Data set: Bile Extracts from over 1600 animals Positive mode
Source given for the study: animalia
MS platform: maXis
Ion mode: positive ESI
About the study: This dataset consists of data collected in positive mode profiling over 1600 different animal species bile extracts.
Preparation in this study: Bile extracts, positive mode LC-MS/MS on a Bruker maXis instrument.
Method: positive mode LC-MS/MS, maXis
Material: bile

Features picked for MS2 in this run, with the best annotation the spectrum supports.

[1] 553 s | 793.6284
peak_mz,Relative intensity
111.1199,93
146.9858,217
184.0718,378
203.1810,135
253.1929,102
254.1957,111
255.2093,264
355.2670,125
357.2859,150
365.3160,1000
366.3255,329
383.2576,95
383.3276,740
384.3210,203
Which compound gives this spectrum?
No confident match or formula.

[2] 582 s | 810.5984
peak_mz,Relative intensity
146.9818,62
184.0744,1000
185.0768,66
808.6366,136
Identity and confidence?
Ion C46H85NO8P+, likely [M+H]+ of C46H84NO8P; structure open. Likely class: Glycerophospholipids. Confidence 0.93.
Peak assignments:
184.0744 = C5H15NO4P+

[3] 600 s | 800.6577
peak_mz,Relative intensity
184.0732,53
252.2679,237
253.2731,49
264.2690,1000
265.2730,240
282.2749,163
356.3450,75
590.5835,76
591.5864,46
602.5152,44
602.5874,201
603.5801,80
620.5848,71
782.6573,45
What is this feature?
Ion C46H90NO9+, likely [M+H]+ of C46H89NO9; structure open. Confidence 0.95.
Peak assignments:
782.6573 = C46H88NO8+
602.5874 = C40H76NO2+
591.5864 = C43H75+
264.2690 = C18H34N+
252.2679 = C17H34N+

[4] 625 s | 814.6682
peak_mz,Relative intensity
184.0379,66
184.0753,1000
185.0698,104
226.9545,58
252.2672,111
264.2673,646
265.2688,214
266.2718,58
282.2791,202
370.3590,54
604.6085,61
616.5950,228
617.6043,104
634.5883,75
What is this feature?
Formula only (level 4): ion C47H93NO7P+; adduct uncertain.
Peak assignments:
634.5883 = C37H81NO4P+
282.2791 = C18H36NO+
185.0698 = C8H11NO4+•
184.0379 = C4H11NO5P+

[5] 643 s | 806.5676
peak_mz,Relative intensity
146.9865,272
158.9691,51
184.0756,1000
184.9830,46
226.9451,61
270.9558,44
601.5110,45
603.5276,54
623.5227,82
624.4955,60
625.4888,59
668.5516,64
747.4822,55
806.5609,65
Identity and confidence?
Ion C46H81NO8P+, likely [M+H]+ of C46H80NO8P; structure open. Likely class: Glycerophospholipids. Confidence 0.98.
Peak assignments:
184.0756 = C12H10NO+
158.9691 = CH4O7P+

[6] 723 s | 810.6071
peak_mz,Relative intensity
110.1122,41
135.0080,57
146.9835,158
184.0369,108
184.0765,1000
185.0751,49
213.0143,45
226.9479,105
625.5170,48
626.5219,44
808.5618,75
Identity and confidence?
Lipid PC 38:4 (C46H84NO8P, [M+H]+); chains and positions are not fixed. Confidence 0.93.
Peak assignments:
184.0765 = C12H10NO+
184.0369 = C4H11NO5P+
146.9835 = C4H4O4P+
